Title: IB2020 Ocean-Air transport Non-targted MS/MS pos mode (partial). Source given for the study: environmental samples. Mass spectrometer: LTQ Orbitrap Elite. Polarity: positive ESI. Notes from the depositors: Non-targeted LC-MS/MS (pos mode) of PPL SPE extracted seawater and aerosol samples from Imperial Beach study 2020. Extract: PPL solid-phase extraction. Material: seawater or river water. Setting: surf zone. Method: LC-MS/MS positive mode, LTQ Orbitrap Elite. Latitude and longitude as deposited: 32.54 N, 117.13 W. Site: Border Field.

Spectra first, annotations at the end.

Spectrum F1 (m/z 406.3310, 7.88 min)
	[115.0737, 47]
	[121.0993, 52]
	[134.0707, 76]
	[135.1162, 62] C10H15+
	[147.1152, 47] C11H15+
	[149.1319, 80] C11H17+
	[161.1308, 52] C12H17+
	[163.1480, 67] C12H19+
	[175.1460, 53]
	[201.1630, 69] C15H21+
	[203.1780, 42] C15H23+
	[209.1535, 69] C13H21O2+
	[215.1788, 108] C16H23+
	[221.1515, 44]
	[229.1928, 58]
	[235.1689, 89] C15H23O2+
	[243.2097, 93] C18H27+
	[249.1840, 53] C16H25O2+
	[261.1835, 125] C17H25O2+
	[263.1988, 41] C17H27O2+
	[275.1982, 83] C18H27O2+
	[277.2144, 51] C18H29O2+
	[289.2145, 81] C19H29O2+
	[311.2717, 46] C23H35+ (loss of C2H9NO3)
	[321.2567, 96] C24H33+ (loss of CH11NO3)
	[339.2671, 179] C24H35O+ (loss of CH9NO2)
	[371.2928, 966] C25H39O2+ (loss of H2O + NH3)
	[388.3195, 999] C25H42NO2+ (loss of H2O)
Spectrum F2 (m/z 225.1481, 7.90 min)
	[81.0693, 13] C6H9+
	[91.0538, 27] C7H7+
	[99.0796, 15] C6H11O+
	[105.0692, 33] C8H9+
	[107.0848, 13] C8H11+
	[109.0644, 39] C7H9O+
	[119.0848, 21] C9H11+
	[123.1166, 27] C9H15+
	[133.1007, 145] C10H13+ (loss of C3H8O3)
	[137.1313, 13] C10H17+ (loss of C3H4O3)
	[147.1164, 245] C11H15+ (loss of C2H6O3)
	[151.0753, 29] C9H11O2+ (loss of C4H10O)
	[151.1113, 33] C10H15O+ (loss of C3H6O2)
	[165.1270, 126] C11H17O+ (loss of C2H4O2)
	[169.1002, 16]
	[175.1116, 33] C12H15O+ (loss of CH6O2)
	[177.0693, 25]
	[183.1158, 24]
	[193.1220, 74] C12H17O2+ (loss of CH4O)
	[197.0959, 26]
	[197.1317, 24]
	[201.0693, 22]
	[205.0645, 86]
	[207.1158, 15]
	[207.1364, 31] C13H19O2+ (loss of H2O)
	[210.1027, 16]
	[219.0803, 112]
	[225.1472, 999] C13H21O3+ precursor
Spectrum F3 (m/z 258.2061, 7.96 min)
	[163.1474, 149] C12H19+ (loss of C2H9NO3)
	[173.1318, 62] C13H17+ (loss of CH11NO3)
	[180.1739, 121] C12H22N+ (loss of C2H6O3)
	[181.1579, 114] C12H21O+ (loss of C2H7NO2)
	[198.1843, 68] C12H24NO+ (loss of C2H4O2)
	[208.1685, 41] C13H22NO+ (loss of CH6O2)
	[226.1792, 999] C13H24NO2+ (loss of CH4O)
	[227.1631, 37]
Spectrum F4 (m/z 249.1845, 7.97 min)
	[161.0957, 102] C11H13O+ (loss of C5H12O)
	[189.1270, 38]
	[189.1633, 36]
	[191.1426, 47] C13H19O+ (loss of C3H6O)
	[213.1635, 31]
	[231.1738, 999] C16H23O+ (loss of H2O)
	[232.1771, 32]
	[249.1842, 750] C16H25O2+ precursor
Spectrum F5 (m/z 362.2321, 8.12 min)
	[88.0386, 33]
	[129.0690, 33]
	[135.1163, 35]
	[174.0905, 289] C11H12NO+
	[175.0744, 63] C11H11O2+
	[192.1011, 981] C11H14NO2+
	[210.1115, 999] C11H16NO3+
	[344.2207, 150] C21H30NO3+ (loss of H2O)
	[362.2316, 179] C21H32NO4+ precursor
Spectrum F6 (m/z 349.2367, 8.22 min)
	[131.0849, 144] C10H11+
	[133.1003, 152] C10H13+
	[137.0597, 139] C8H9O2+
	[145.1009, 171] C11H13+
	[147.1166, 136] C11H15+
	[159.1163, 231] C12H15+
	[161.1311, 176] C12H17+
	[163.1110, 135] C11H15O+
	[171.1160, 153] C13H15+
	[173.1315, 329] C13H17+
	[187.1107, 138] C13H15O+
	[215.1787, 374] C16H23+
	[229.1940, 530] C17H25+
	[239.1780, 417] C18H23+
	[243.1358, 134]
	[257.1532, 168]
	[257.1888, 999] C18H25O+ (loss of C3H8O3)
	[271.1309, 135]
	[271.1698, 215]
	[275.1989, 137] C18H27O2+ (loss of C3H6O2)
	[285.1454, 140]
	[289.1407, 216]
	[289.1787, 177] C18H25O3+ (loss of C3H8O)
	[303.1891, 140]
	[317.1366, 200]
	[317.1727, 247]
	[331.1901, 300]
	[349.2348, 893] C21H33O4+ precursor
Spectrum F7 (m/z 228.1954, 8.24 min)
	[69.0695, 44] C5H9+
	[81.0692, 86] C6H9+
	[83.0849, 95] C6H11+
	[95.0850, 280] C7H11+
	[97.1006, 119] C7H13+
	[109.1006, 272] C8H13+
	[111.0800, 63] C7H11O+
	[119.0851, 52] C9H11+
	[133.1005, 97] C10H13+ (loss of C3H13NO2)
	[147.1162, 54] C11H15+ (loss of C2H11NO2)
	[149.1317, 51] C11H17+ (loss of C2H9NO2)
	[151.1471, 84] C11H19+ (loss of C2H7NO2)
	[175.1477, 431] C13H19+ (loss of 2 H2O + NH3)
	[193.1580, 205] C13H21O+ (loss of H2O + NH3)
	[210.1845, 999] C13H24NO+ (loss of H2O)
	[211.1689, 60] C13H23O2+ (loss of NH3)
	[228.1958, 465] C13H26NO2+ precursor
Spectrum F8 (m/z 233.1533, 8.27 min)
	[145.1005, 24]
	[159.0801, 42] C11H11O+ (loss of C4H10O)
	[159.1162, 48] C12H15+ (loss of C3H6O2)
	[163.0748, 105] C10H11O2+ (loss of C5H10)
	[173.0956, 54] C12H13O+ (loss of C3H8O)
	[173.1317, 55] C13H17+ (loss of C2H4O2)
	[175.1109, 23]
	[177.0904, 738] C11H13O2+ (loss of C4H8)
	[187.1474, 40] C14H19+ (loss of CH2O2)
	[191.1059, 43] C12H15O2+ (loss of C3H6)
	[201.1266, 23]
	[205.1217, 30] C13H17O2+ (loss of C2H4)
	[215.1054, 23]
	[215.1423, 79] C15H19O+ (loss of H2O)
	[233.1527, 999] C15H21O2+ precursor
Spectrum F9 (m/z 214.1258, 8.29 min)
	[57.0695, 33] C4H9+ (*CCCC)
	[71.0851, 85] C5H11+ (*CCCCC)
	[102.0002, 804] C3H4NOS+
	[214.1254, 999] C11H20NOS+ precursor
Spectrum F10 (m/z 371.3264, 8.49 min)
	[268.2627, 999] C17H34NO+
	[269.2651, 31]
Spectrum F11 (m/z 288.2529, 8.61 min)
	[70.0647, 40] C4H8N+
	[88.0751, 793] C4H10NO+
	[106.0857, 999] C4H12NO2+
	[107.0889, 34]
	[227.1999, 537] C14H27O2+ (loss of C2H7NO)
	[228.2033, 67]
	[270.2420, 36] C16H32NO2+ (loss of H2O)
	[288.2525, 271] C16H34NO3+ precursor
Spectrum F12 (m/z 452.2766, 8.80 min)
	[62.0595, 47] C2H8NO+
	[155.0096, 50] C3H8O5P+
	[237.2201, 31]
	[280.2633, 79] C18H34NO+
	[311.2567, 999] C19H35O3+
Spectrum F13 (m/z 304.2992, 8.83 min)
	[58.0648, 5] C3H8N+
	[91.0537, 74] C7H7+
	[92.0570, 6]
	[212.2367, 135] C14H30N+ (loss of C7H8)
	[213.2401, 18]
	[304.2990, 999] C21H38N+ precursor
Spectrum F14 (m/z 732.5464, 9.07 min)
	[59.0487, 833] C3H7O+
	[73.0643, 95] C4H9O+
	[99.0795, 65] C6H11O+
	[101.0952, 72] C6H13O+
	[104.0566, 31]
	[104.1061, 67]
	[115.0749, 170] C6H11O2+
	[117.0539, 157] C5H9O3+
	[117.0905, 999] C6H13O2+
	[145.0849, 141] C7H13O3+
	[157.1204, 39]
	[175.1325, 280] C9H19O3+
	[184.0727, 154] C9H12O4+•
	[218.7779, 32]
	[227.7884, 32]
	[233.1729, 88] C12H25O4+
	[425.5204, 30]
	[448.3544, 32]
	[546.8932, 35]
	[550.6954, 38]
	[654.5435, 32]
	[715.4156, 35]
Spectrum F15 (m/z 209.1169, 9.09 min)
	[57.0695, 5] C4H9+
	[83.0487, 12] C5H7O+
	[97.0643, 9] C6H9O+
	[107.0487, 7] C7H7O+
	[107.0849, 6] C8H11+
	[109.0280, 11] C6H5O2+
	[111.0435, 44] C6H7O2+ (loss of C6H10O)
	[121.1009, 7] C9H13+ (loss of C3H4O3)
	[125.0593, 34] C7H9O2+ (loss of C5H8O)
	[135.0435, 14] C8H7O2+ (loss of C4H10O)
	[135.0805, 5] C9H11O+ (loss of C3H6O2)
	[135.1163, 14] C10H15+ (loss of C2H2O3)
	[145.1004, 8] C11H13+ (loss of CH2O2 + H2O)
	[149.0955, 18] C10H13O+ (loss of C2H4O2)
	[149.1317, 8]
	[153.0541, 113] C8H9O3+ (loss of C4H8)
	[153.0902, 5] C9H13O2+ (loss of C3H4O)
	[163.1113, 26] C11H15O+ (loss of CH2O2)
	[167.0850, 6]
	[177.1266, 5]
	[181.1008, 13]
	[181.1218, 89] C11H17O2+ (loss of CO)
	[191.1061, 80] C12H15O2+ (loss of H2O)
	[191.1407, 7]
	[193.0856, 11] C11H13O3+ (loss of CH4)
	[194.1080, 10]
	[209.1164, 999] C12H17O3+ precursor
Spectrum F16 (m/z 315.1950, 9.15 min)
	[187.1112, 632] C13H15O+
	[199.1113, 44] C14H15O+
	[213.1270, 24] C15H17O+
	[227.1425, 44] C16H19O+ (loss of C4H8O2)
	[255.1371, 21]
	[255.1739, 20]
	[269.1892, 123] C19H25O+ (loss of CH2O2)
	[273.1470, 21] C17H21O3+ (loss of C3H6)
	[283.1691, 29]
	[297.1846, 43]
	[315.1950, 999] C20H27O3+ precursor
Spectrum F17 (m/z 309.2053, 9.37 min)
	[85.0278, 170] C4H5O2+
	[115.0383, 389] C5H7O3+
	[121.1005, 31]
	[133.1004, 40] C10H13+
	[161.0954, 42] C11H13O+
	[165.0539, 82] C9H9O3+
	[175.1109, 78] C12H15O+
	[179.1059, 44] C11H15O2+
	[193.1215, 140] C12H17O2+
	[197.0801, 44] C10H13O4+
	[203.1059, 71]
	[221.1163, 999] C13H17O3+ (loss of C5H12O)
	[249.1836, 39]
	[253.1423, 669] C14H21O4+ (loss of C4H8)
	[277.1788, 62] C17H25O3+ (loss of CH4O)
	[309.2079, 137] C18H29O4+ precursor
Spectrum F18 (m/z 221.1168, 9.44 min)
	[137.0591, 17]
	[161.0953, 18]
	[165.0539, 521] C9H9O3+ (loss of C4H8)
	[175.1109, 17]
	[179.1058, 388] C11H15O2+ (loss of C2H2O)
	[193.1214, 29] C12H17O2+ (loss of CO)
	[203.1058, 75] C13H15O2+ (loss of H2O)
	[221.1160, 999] C13H17O3+ precursor
Spectrum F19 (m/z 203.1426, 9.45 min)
	[157.1007, 10] C12H13+ (loss of C2H6O)
	[161.0954, 212] C11H13O+ (loss of C3H6)
	[161.1310, 11] C12H17+ (loss of C2H2O)
	[170.1081, 7]
	[175.1111, 48] C12H15O+ (loss of C2H4)
	[185.1317, 82] C14H17+ (loss of H2O)
	[203.1418, 999] C14H19O+ precursor
Spectrum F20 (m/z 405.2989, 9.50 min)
	[109.1003, 37] C8H13+
	[119.0844, 40] C9H11+
	[121.1004, 32] C9H13+
	[135.1157, 33] C10H15+
	[145.1005, 139] C11H13+
	[147.1164, 48] C11H15+
	[149.1316, 63] C11H17+
	[159.1163, 41] C12H15+
	[163.1473, 41] C12H19+
	[199.1471, 54] C15H19+
	[201.1630, 36] C15H21+
	[213.1621, 48] C16H21+
	[215.1784, 143] C16H23+
	[227.1782, 33] C17H23+
	[229.1567, 35] C16H21O+
	[245.1525, 55] C16H21O2+
	[255.1728, 36]
	[259.1687, 42] C17H23O2+
	[309.2564, 999] C23H33+ (loss of C2H8O4)
	[319.2404, 81] C24H31+ (loss of CH10O4)
	[327.2660, 57] C23H35O+ (loss of C2H6O3)
	[337.2508, 307] C24H33O+ (loss of CH8O3)
	[355.2616, 695] C24H35O2+ (loss of CH6O2)
	[369.2769, 291] C25H37O2+ (loss of 2 H2O)
	[373.2727, 166] C24H37O3+ (loss of CH4O)
	[387.2881, 37] C25H39O3+ (loss of H2O)

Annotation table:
F1 (406.3310): Ion C25H44NO3+, likely [M+H]+ of C25H43NO3; structure open. Class: Steroids and steroid derivatives. Estimated probability 0.90.
Possible structures for C25H43NO3 [M+H]+ (probability): COC(=O)CCC(C)C1CCC2C3CCC4CC(N)CCC4(C)C3CC(O)C12C (in silico): 0.11; COC(=O)CCC(C)C1CCC2C3C(O)CC4CC(N)CCC4(C)C3CCC12C: 0.04; COC(=O)CCC(C)C1CCC2C3CCC4CC(O)CCC4(C)C3CC(N)C12C: 0.03; other: 0.82
F2 (225.1481): Ion C13H21O3+, likely [M+H]+ of C13H20O3; structure open.
Possible structures for C13H20O3 [M+H]+ (probability): Methyl jasmonate, CCC=CCC1C(=O)CCC1CC(=O)OC: 0.27; CCC=CCC12OC1CCC2CC(=O)OC: 0.05; other: 0.68
F3 (258.2061): Ion C14H28NO3+, likely [M+H]+ of C14H27NO3; structure open. Class: Fatty Acyls.
Possible structures for C14H27NO3 [M+H]+ (probability): COC(=O)CCCCCCCCCCCC(N)=O (in silico): 0.08; 14-amino-14-oxotetradecanoic acid, NC(=O)CCCCCCCCCCCCC(=O)O (in silico): 0.03; other: 0.89
F4 (249.1845): Ion C16H25O2+, likely [M+H]+ of C16H24O2; structure open.
Possible structures for C16H24O2 [M+H]+ (probability): CC1=C2CC3CC(CO)C(C)C2(CC1=O)C3(C)C: 0.13; CCCC1CCC2=C(CCC3(C)C2=CCC3O)O1: 0.08; CC1(C)CCCC2(C)C1=CC(=O)C1(C)OCCC21: 0.04; other: 0.75
F5 (362.2321): Ion C21H32NO4+, likely [M+H]+ of C21H31NO4; structure open. Estimated probability 0.72.
F6 (349.2367): The ion is C21H33O4+. Estimated probability 1.00.
F7 (228.1954): The ion is C13H26NO2+. Class: Fatty Acyls.
F8 (233.1533): The ion is C15H21O2+.
F9 (214.1258): C11H19NOS, seen as [M+H]+; assigned to Octhilinone, CCCCCCCCn1sccc1=O. Estimated probability 0.97.
Possible structures for C11H19NOS [M+H]+ (probability): Octhilinone, CCCCCCCCn1sccc1=O: 0.97; other: 0.03
F10 (371.3264): The ion is C21H43N2O3+. Estimated probability 0.99.
F11 (288.2529): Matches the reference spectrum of Lauryl diethanolamide. Formula C16H33NO3, ion [M+H]+, structure CCCCCCCCCCCC(=O)N(CCO)CCO. Chain isomers are possible. Belongs to Lipids and lipid-like molecules / Fatty Acyls.
F12 (452.2766): lysophosphatidylethanolamine; LPE 16:1; C21H42NO7P; [M+H]+.
F13 (304.2992): [M]+ of C21H38N: Benzododecinium, CCCCCCCCCCCC[N+](C)(C)Cc1ccccc1, or an isomer much like it. Class: Benzene and substituted derivatives.
Possible structures for C21H38N [M]+ (probability): Benzododecinium, CCCCCCCCCCCC[N+](C)(C)Cc1ccccc1: 0.97; other: 0.03
F14 (732.5464): C36H74O13, seen as [M+NH4]+; assigned to PPG (12), CC(O)COC(C)COC(C)COC(C)COC(C)COC(C)COC(C)COC(C)COC(C)COC(C)COC(C)COC(C)CO. Class: Organooxygen compounds.
Possible structures for C36H74O13 [M+NH4]+ (probability): PPG (12), CC(O)COC(C)COC(C)COC(C)COC(C)COC(C)COC(C)COC(C)COC(C)COC(C)COC(C)COC(C)CO: 0.90; other: 0.10
F15 (209.1169): The ion is C12H17O3+.
F16 (315.1950): Formula C20H26O3, ion [M+H]+. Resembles 1,4a-dimethyl-9-oxo-7-propan-2-yl-3,4,10,10a-tetrahydro-2H-phenanthrene-1-carboxylic acid (CC(C)c1ccc2c(c1)C(=O)CC1C(C)(C(=O)O)CCCC21C) but not peak for peak; possibly an isomer. Class: Lipids and lipid-like molecules / Prenol lipids.
F17 (309.2053): The ion is C18H29O4+.
F18 (221.1168): The ion is C13H17O3+.
F19 (203.1426): The ion is C14H19O+.
F20 (405.2989): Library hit: methyl (3alpha)-3-hydroxy-12-oxocholan-24-oate; C25H40O4; [M+H]+; COC(=O)CCC(C)C1CCC2C3CCC4CC(O)CCC4(C)C3CC(=O)C12C. (Lipids and lipid-like molecules > Steroids and steroid derivatives)
